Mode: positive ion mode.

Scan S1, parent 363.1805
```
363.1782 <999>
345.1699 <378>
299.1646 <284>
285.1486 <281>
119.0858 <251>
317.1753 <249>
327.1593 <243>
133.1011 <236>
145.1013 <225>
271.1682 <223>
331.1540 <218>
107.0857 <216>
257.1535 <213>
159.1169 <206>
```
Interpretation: No annotation. Retention 8.7 min.

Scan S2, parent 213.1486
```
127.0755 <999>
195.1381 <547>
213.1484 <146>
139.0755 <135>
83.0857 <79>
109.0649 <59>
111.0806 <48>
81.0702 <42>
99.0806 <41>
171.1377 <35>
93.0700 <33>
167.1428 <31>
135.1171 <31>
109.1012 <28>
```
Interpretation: Fragments: 195.1381 C12H19O2+, 127.0755 C7H11O2+. Ion formula C12H21O3+; adduct and structure open. Retention 8.7 min.

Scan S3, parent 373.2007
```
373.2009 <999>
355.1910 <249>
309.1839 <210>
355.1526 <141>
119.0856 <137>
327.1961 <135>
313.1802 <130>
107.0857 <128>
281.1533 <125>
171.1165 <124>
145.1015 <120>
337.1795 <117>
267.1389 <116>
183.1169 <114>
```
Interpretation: Fragment formulas: 355.1910 C22H27O4+, 327.1961 C21H27O3+, 313.1802 C20H25O3+, 119.0856 C9H11+. Ion formula C22H29O5+; adduct and structure open. Retention 8.7 min.

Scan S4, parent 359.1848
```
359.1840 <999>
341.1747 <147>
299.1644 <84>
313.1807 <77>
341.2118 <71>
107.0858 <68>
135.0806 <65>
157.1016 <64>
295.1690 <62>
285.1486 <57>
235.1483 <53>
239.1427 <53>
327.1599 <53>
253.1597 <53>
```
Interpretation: Assigned ions: 341.1747 C21H25O4+, 299.1644 C19H23O3+. Ion formula C21H27O5+; adduct and structure open. Retention 8.7 min.

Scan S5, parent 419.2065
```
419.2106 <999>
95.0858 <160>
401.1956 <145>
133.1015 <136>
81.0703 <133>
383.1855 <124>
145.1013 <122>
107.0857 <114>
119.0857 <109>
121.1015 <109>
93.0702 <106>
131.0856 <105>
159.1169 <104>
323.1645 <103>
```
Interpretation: Unassigned. Retention 8.8 min.

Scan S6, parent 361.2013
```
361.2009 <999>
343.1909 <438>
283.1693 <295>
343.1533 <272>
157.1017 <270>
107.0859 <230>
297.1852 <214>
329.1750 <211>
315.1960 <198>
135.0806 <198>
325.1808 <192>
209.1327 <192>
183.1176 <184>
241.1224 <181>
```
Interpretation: Ion formula C21H29O5+; adduct and structure open. Retention 8.8 min.

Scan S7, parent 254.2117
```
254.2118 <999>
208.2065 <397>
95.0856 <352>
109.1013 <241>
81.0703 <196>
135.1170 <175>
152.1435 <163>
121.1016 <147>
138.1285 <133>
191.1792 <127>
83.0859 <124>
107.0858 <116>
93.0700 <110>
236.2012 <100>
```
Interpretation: Ion formula C15H28NO2+; adduct and structure open. Retention 8.8 min.

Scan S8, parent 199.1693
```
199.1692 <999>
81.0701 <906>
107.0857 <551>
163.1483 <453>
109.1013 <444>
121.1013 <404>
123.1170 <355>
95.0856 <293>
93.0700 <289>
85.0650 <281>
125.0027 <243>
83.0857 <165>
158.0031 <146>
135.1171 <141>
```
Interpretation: Ion formula C12H23O2+; adduct and structure open. Retention 8.9 min.

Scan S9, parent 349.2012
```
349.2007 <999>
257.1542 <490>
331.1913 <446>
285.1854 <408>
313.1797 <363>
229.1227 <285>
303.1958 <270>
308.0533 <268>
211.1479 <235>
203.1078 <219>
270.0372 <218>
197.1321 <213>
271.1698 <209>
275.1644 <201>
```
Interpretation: Fragments: 331.1913 C20H27O4+, 313.1797 C20H25O3+, 285.1854 C19H25O2+, 257.1542 C17H21O2+. Ion formula C20H29O5+; adduct and structure open. Retention 8.9 min.

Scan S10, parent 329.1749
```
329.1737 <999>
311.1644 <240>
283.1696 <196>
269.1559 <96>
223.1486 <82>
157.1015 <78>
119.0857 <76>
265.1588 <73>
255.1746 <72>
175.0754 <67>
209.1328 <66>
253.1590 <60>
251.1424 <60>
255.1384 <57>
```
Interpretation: Assigned ions: 311.1644 C20H23O3+, 283.1696 C19H23O2+. Ion formula C20H25O4+; adduct and structure open. Retention 8.9 min.

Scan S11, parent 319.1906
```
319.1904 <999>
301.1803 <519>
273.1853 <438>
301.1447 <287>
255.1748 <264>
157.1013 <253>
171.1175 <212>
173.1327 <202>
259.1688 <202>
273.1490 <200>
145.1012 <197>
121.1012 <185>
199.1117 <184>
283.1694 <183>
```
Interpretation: Ion formula C19H27O4+; adduct and structure open. Retention 8.9 min.

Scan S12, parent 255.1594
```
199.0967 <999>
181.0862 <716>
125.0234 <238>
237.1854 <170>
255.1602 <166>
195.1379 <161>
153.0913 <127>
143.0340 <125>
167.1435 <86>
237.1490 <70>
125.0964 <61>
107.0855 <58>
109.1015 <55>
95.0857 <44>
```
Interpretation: Main product ions: 199.0967 C10H15O4+, 181.0862 C10H13O3+, 125.0234 C6H5O3+. Ion formula C14H23O4+; adduct and structure open. Retention 9.0 min.

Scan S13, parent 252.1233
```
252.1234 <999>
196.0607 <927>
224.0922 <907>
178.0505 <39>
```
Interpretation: Ion formula C13H18NO4+; adduct and structure open. Likely class: Pyridines and derivatives. Retention 9.0 min.

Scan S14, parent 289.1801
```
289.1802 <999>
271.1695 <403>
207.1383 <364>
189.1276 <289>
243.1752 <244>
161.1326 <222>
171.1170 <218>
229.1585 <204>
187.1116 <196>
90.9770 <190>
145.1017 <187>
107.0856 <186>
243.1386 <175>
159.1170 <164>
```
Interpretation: Ion formula C18H25O3+; adduct and structure open. Retention 9.0 min.

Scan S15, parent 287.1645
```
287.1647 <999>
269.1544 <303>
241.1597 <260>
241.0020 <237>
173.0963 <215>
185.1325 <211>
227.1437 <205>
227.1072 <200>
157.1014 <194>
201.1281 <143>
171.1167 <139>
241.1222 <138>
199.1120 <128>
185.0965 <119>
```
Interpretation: Peaks explained: 269.1544 C18H21O2+, 241.1597 C17H21O+. Ion formula C18H23O3+; adduct and structure open. Retention 9.0 min.

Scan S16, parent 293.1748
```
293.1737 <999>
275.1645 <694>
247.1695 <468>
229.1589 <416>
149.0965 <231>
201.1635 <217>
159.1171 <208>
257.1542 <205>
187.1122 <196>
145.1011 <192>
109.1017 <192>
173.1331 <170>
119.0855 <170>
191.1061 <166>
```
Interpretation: Ion formula C17H25O4+; adduct and structure open. Retention 9.0 min.

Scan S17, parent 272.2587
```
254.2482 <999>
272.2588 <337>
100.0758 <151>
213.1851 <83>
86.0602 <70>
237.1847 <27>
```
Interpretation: Ion C16H34NO2+, likely [M+H]+ of C16H33NO2; structure open. Retention 9.0 min.
Ranked candidates for C16H33NO2 [M+H]+: CCCCCCCCCCCCN1CCOC(O)C1 (in silico) (0.11) | none of these (0.89)

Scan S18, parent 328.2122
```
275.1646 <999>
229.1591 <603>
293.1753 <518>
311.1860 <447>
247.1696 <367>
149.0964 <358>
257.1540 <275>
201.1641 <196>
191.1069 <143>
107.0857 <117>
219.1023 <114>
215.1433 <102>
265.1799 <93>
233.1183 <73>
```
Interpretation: Ion C17H30NO5+, likely [M+NH4]+ of C17H26O5; structure open. Retention 9.0 min.

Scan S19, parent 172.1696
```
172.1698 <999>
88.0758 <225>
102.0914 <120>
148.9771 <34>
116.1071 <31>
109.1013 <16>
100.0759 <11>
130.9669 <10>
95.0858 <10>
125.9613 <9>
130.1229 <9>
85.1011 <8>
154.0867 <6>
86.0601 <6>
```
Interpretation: Assigned ions: 116.1071 C6H14NO+, 109.1013 C8H13+, 102.0914 C5H12NO+, 100.0759 C5H10NO+, 95.0858 C7H11+, 88.0758 C4H10NO+. Ion C10H22NO+, likely [M+H]+ of C10H21NO; structure open. Retention 9.1 min.
Ranked candidates for C10H21NO [M+H]+: Decanamide, CCCCCCCCCC(N)=O (0.12) | N,N-Dimethyloctanamide, CCCCCCCC(=O)N(C)C (0.07) | none of these (0.81)

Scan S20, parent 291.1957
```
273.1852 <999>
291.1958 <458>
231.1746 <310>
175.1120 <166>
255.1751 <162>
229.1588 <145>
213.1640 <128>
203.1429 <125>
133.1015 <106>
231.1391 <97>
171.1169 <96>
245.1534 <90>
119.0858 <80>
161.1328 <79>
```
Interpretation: Peaks explained: 273.1852 C18H25O2+, 255.1751 C18H23O+, 231.1746 C16H23O+, 175.1120 C12H15O+. Ion C18H27O3+, likely [M+H]+ of C18H26O3; structure open. Retention 9.1 min.

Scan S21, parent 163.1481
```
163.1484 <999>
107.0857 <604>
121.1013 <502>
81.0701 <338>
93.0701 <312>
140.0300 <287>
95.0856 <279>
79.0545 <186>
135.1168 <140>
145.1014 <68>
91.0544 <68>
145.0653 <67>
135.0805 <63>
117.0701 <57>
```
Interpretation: Ion formula C12H19+; adduct and structure open. Possibly formed in the source. Retention 9.1 min.

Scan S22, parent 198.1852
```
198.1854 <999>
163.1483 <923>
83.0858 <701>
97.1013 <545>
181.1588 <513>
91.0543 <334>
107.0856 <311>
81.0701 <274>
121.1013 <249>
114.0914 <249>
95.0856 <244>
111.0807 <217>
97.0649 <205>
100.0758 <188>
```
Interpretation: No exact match. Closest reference: 3-hydroxylauric acid, CCCCCCCCCC(O)CC(=O)O ([M+H-H2O]+ 199.1693), shifted by -0.9840 (+HN -O). Ion formula C12H24NO+. Suggests O replaced by NH (such as acid to amide). Retention 9.1 min.

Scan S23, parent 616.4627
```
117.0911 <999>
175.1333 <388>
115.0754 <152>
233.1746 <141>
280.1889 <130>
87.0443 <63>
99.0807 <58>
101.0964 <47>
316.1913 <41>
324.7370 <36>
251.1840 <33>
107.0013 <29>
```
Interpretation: Fragments: 175.1333 C9H19O3+, 117.0911 C6H13O2+. PPG (10), CC(O)COC(C)COC(C)COC(C)COC(C)COC(C)COC(C)COC(C)COC(C)COC(C)CO or a close isomer (C30H62O11, [M+NH4]+). Likely class: Organooxygen compounds. Retention 9.2 min.
Ranked candidates for C30H62O11 [M+NH4]+: PPG (10), CC(O)COC(C)COC(C)COC(C)COC(C)COC(C)COC(C)COC(C)COC(C)COC(C)CO (0.47) | CC(O)COC(C)COC(C)COC(C)COC(C)COCC(C)OCC(C)OCC(C)OCC(C)OCC(C)O (0.10) | none of these (0.43)

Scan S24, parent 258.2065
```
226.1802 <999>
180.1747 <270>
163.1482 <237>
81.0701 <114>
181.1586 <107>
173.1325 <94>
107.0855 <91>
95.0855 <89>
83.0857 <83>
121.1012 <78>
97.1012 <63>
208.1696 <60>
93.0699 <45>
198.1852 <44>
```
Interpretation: Assigned ions: 226.1802 C13H24NO2+, 180.1747 C12H22N+. Ion formula C14H28NO3+; adduct and structure open. Likely class: Fatty Acyls. Retention 9.2 min.

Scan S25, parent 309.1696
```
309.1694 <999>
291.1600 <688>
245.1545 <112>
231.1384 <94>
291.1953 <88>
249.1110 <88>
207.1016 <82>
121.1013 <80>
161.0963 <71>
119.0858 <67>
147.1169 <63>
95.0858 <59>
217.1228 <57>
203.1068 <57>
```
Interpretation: Ion C17H25O5+, likely [M+H]+ of C17H24O5; structure open. Retention 9.2 min.

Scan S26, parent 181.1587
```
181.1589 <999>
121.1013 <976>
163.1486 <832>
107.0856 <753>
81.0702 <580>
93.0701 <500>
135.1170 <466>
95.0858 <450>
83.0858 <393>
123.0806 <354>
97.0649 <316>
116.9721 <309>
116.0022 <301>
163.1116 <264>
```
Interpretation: Fragments: 163.1486 C12H19+, 121.1013 C9H13+. Ion formula C12H21O+; adduct and structure open. Possibly an in-source product of S22. Retention 9.2 min.

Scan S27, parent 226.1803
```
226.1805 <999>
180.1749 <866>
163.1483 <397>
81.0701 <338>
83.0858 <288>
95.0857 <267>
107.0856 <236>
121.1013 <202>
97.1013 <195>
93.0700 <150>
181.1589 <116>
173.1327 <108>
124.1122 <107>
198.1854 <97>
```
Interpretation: Fragment formulas: 180.1749 C12H22N+, 163.1483 C12H19+. Level 3: related to the [M+H-H2O]+ ion of Brassylic acid, O=C(O)CCCCCCCCCCCC(=O)O, with +HN -O (-0.9840 Da). That gives C13H24NO2+. Likely change: O replaced by NH (such as acid to amide). The link is tentative. Co-elutes with S24, which gives this ion as a fragment: possibly formed in the source. Retention 9.2 min.

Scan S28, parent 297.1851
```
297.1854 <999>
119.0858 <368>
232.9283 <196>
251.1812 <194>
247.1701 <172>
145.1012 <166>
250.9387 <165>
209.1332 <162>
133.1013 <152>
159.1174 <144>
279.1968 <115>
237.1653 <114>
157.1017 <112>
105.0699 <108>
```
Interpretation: Fragments: 247.1701 C16H23O2+, 145.1012 C11H13+, 119.0858 C9H11+. Ion formula C20H25O2+; adduct and structure open. Retention 9.2 min.

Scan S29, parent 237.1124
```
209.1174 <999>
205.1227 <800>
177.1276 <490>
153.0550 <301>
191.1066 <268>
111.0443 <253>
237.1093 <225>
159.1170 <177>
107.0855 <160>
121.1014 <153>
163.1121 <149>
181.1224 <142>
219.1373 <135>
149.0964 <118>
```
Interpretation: Ion formula C13H17O4+; adduct and structure open. Retention 9.3 min.

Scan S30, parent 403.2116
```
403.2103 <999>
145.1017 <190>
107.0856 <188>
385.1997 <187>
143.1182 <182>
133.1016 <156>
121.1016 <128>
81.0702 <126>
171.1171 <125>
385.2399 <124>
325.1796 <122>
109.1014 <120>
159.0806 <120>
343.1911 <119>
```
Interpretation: Assigned ions: 145.1017 C11H13+, 133.1016 C10H13+, 107.0856 C8H11+. Ion formula C23H31O6+; adduct and structure open. Retention 9.3 min.
Ranked candidates for C23H30O6 [M+H]+: Cortisone acetate, CC(=O)OCC(=O)C1(O)CCC2C3CCC4=CC(=O)CCC4(C)C3C(=O)CC21C (0.16) | none of these (0.84)

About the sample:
Source given for the study: environmental samples
MS platform: Q Exactive
Extract: solid phase extraction (PPL), methanol
Material: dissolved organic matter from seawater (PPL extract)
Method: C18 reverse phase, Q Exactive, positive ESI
Project: Lab ETNP 2017 and 2018
